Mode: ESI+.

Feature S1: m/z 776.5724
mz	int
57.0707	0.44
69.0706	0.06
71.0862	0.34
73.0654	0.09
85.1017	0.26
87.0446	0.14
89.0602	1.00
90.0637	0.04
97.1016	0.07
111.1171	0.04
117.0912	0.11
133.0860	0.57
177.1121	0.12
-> Likely formula C38H78O14 ([M+NH4]+, ion C38H82NO14+). Likely class: Organooxygen compounds. Elutes at 335 s.
Structure candidates for C38H78O14 [M+NH4]+, most likely first: CCCCCCCCCCCCOCCOCCOCCOCCOCCOCCOCCOCCOCCOCCOCCOCCOCCO (0.47); not listed (0.53)
Peaks: 177.1121 = C8H17O4+; 133.0860 = C6H13O3+; 117.0912 = C6H13O2+; 111.1171 = C8H15+; 97.1016 = C7H13+; 89.0602 = C4H9O2+; 87.0446 = C4H7O2+; 85.1017 = C6H13+; 73.0654 = C4H9O+; 71.0862 = C5H11+; 69.0706 = C5H9+; 57.0707 = C4H9+

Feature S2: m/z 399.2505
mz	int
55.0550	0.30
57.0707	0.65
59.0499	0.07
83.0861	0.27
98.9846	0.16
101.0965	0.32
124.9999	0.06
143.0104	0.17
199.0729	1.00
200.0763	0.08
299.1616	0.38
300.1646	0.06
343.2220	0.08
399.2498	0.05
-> C18H39O7P, seen as [M+H]+; assigned to Tri(butoxyethyl)phosphate, CCCCOCCOP(=O)(OCCOCCCC)OCCOCCCC. Likely class: Organic phosphoric acids and derivatives. Elutes at 336 s.
Structure candidates for C18H39O7P [M+H]+, most likely first: Tri(butoxyethyl)phosphate, CCCCOCCOP(=O)(OCCOCCCC)OCCOCCCC (0.96); not listed (0.04)
Peaks: 399.2498 = C18H40O7P+ (precursor); 299.1616 = C12H28O6P+ (*OP(=O)(OCCOCCCC)OCCOCCCC); 199.0729 = C6H16O5P+; 143.0104 = C2H8O5P+; 124.9999 = C2H6O4P+; 101.0965 = C6H13O+ (*CCOCCCC); 98.9846 = H4O4P+; 83.0861 = C6H11+; 59.0499 = C3H7O+; 57.0707 = C4H9+ (*CCCC); 55.0550 = C4H7+

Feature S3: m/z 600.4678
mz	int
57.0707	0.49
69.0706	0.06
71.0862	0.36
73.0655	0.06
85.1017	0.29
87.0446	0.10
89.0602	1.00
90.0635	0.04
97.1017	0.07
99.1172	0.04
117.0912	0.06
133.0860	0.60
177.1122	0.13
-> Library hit: Polidocanol; C30H62O10; [M+NH4]+; C(COCCOCCOCCCCCCCCCCCC)OCCOCCOCCOCCOCCOCCO. Chain isomers are possible. Elutes at 338 s.
Peaks: 177.1122 = C8H17O4+; 133.0860 = C6H13O3+; 117.0912 = C6H13O2+; 99.1172 = C7H15+; 97.1017 = C7H13+; 89.0602 = C4H9O2+; 87.0446 = C4H7O2+; 85.1017 = C6H13+; 73.0655 = C4H9O+; 71.0862 = C5H11+; 69.0706 = C5H9+; 57.0707 = C4H9+

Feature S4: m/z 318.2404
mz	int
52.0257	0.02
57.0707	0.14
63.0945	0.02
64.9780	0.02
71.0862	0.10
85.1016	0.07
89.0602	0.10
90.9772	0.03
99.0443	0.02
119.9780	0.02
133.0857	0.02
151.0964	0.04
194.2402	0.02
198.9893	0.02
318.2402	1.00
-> The ion is C18H33NNaO2+. Another ion of the same compound would help confirm this. Elutes at 343 s.
Peaks: 318.2402 = C18H33NNaO2+ (precursor); 99.0443 = C5H7O2+; 85.1016 = C6H13+; 71.0862 = C5H11+; 57.0707 = C4H9+

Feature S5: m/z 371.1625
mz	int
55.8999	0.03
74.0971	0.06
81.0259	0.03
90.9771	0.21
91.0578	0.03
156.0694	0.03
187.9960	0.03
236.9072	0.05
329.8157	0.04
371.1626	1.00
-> No annotation. Elutes at 344 s.

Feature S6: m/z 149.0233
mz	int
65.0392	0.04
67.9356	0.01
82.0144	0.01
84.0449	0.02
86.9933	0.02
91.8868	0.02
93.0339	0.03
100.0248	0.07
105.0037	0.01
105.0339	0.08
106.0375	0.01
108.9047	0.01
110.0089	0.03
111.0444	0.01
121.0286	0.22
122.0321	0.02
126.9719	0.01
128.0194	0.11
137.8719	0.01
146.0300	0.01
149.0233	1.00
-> The ion is C8H5O3+. Elutes at 345 s.
Peaks: 149.0233 = C8H5O3+ (precursor); 121.0286 = C7H5O2+ loss of CO; 105.0339 = C7H5O+ loss of CO2; 93.0339 = C6H5O+ loss of C2O2; 65.0392 = C5H5+ loss of C3O3

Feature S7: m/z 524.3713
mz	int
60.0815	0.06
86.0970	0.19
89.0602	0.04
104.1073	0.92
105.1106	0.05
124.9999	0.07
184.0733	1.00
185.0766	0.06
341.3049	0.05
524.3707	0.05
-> lysophosphatidylcholine; LPC 18:0; C26H54NO7P; [M+H]+. Elutes at 348 s.
Peaks: 524.3707 = C26H55NO7P+ (precursor); 341.3049 = C21H41O3+; 184.0733 = C5H15NO4P+; 124.9999 = C2H6O4P+; 104.1073 = C5H14NO+; 86.0970 = C5H12N+; 60.0815 = C3H10N+

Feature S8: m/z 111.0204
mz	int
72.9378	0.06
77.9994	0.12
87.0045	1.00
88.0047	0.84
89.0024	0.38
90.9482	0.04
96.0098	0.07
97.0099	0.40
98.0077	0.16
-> Unassigned. Elutes at 348 s.

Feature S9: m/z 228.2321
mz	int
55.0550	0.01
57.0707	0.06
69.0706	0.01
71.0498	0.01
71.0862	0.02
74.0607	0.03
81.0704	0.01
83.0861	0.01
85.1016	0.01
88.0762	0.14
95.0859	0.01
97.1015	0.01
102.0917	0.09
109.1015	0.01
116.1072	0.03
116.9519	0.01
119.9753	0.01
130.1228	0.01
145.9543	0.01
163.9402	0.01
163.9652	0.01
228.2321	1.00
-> [M+H]+ of C14H29NO: Tetradecanamide, CCCCCCCCCCCCCC(N)=O, or an isomer much like it. Likely class: Fatty Acyls. Elutes at 349 s.
Structure candidates for C14H29NO [M+H]+, most likely first: Tetradecanamide, CCCCCCCCCCCCCC(N)=O (0.93); not listed (0.07)
Peaks: 228.2321 = C14H30NO+ (precursor); 130.1228 = C7H16NO+ loss of C7H14; 116.1072 = C6H14NO+; 109.1015 = C8H13+; 102.0917 = C5H12NO+; 97.1015 = C7H13+; 95.0859 = C7H11+; 88.0762 = C4H10NO+; 85.1016 = C6H13+; 83.0861 = C6H11+; 81.0704 = C6H9+; 74.0607 = C3H8NO+; 71.0862 = C5H11+; 71.0498 = C4H7O+; 69.0706 = C5H9+; 57.0707 = C4H9+; 55.0550 = C4H7+

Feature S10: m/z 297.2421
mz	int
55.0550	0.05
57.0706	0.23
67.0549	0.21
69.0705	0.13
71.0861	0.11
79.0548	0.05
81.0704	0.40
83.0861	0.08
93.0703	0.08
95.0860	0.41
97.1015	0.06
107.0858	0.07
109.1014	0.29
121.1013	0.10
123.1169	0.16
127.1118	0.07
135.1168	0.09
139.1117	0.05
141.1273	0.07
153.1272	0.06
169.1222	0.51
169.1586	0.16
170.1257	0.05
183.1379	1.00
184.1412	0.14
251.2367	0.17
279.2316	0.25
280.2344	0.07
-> The ion is C18H33O3+. Elutes at 350 s.
Peaks: 279.2316 = C18H31O2+ loss of H2O; 251.2367 = C17H31O+ loss of CH2O2; 183.1379 = C11H19O2+; 169.1586 = C11H21O+; 169.1222 = C10H17O2+; 153.1272 = C10H17O+; 141.1273 = C9H17O+; 139.1117 = C9H15O+; 135.1168 = C10H15+; 127.1118 = C8H15O+; 123.1169 = C9H15+; 121.1013 = C9H13+; 109.1014 = C8H13+; 107.0858 = C8H11+; 97.1015 = C7H13+; 95.0860 = C7H11+; 93.0703 = C7H9+; 83.0861 = C6H11+; 81.0704 = C6H9+; 79.0548 = C6H7+; 71.0861 = C5H11+; 69.0705 = C5H9+; 67.0549 = C5H7+; 57.0706 = C4H9+; 55.0550 = C4H7+

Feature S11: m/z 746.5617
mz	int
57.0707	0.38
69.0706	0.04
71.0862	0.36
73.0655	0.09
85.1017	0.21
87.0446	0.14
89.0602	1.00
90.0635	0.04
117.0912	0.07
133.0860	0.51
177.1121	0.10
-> Likely formula C37H76O13 ([M+NH4]+, ion C37H80NO13+). Likely class: Organooxygen compounds. Elutes at 358 s.
Structure candidates for C37H76O13 [M+NH4]+, most likely first: CCCCCCCCCCCCCOCCOCCOCCOCCOCCOCCOCCOCCOCCOCCOCCOCCO (0.30); CC(C)CCCCCCCCCCOCCOCCOCCOCCOCCOCCOCCOCCOCCOCCOCCOCCO (0.06); not listed (0.64)
Peaks: 177.1121 = C8H17O4+; 133.0860 = C6H13O3+; 117.0912 = C6H13O2+; 89.0602 = C4H9O2+; 87.0446 = C4H7O2+; 85.1017 = C6H13+; 73.0655 = C4H9O+; 71.0862 = C5H11+; 69.0706 = C5H9+; 57.0707 = C4H9+

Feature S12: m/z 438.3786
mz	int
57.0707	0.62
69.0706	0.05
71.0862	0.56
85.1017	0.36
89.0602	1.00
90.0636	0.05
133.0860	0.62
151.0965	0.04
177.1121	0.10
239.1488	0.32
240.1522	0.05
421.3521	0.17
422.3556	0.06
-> Likely formula C23H48O6 ([M+NH4]+, ion C23H52NO6+). Likely class: Organooxygen compounds. Elutes at 359 s.
Structure candidates for C23H48O6 [M+NH4]+, most likely first: 2-[2-[2-[2-(2-tridecoxyethoxy)ethoxy]ethoxy]ethoxy]ethanol, CCCCCCCCCCCCCOCCOCCOCCOCCOCCO (0.30); not listed (0.70)
Peaks: 239.1488 = C10H23O6+; 151.0965 = C6H15O4+; 85.1017 = C6H13+; 71.0862 = C5H11+; 69.0706 = C5H9+; 57.0707 = C4H9+

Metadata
Sample origin: Homo sapiens
Mass spectrometer: Q Exactive
Study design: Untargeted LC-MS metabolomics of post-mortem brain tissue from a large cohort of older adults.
This injection: material: brain tissue
Dataset: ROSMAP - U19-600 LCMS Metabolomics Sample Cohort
Keywords: brain
Accession: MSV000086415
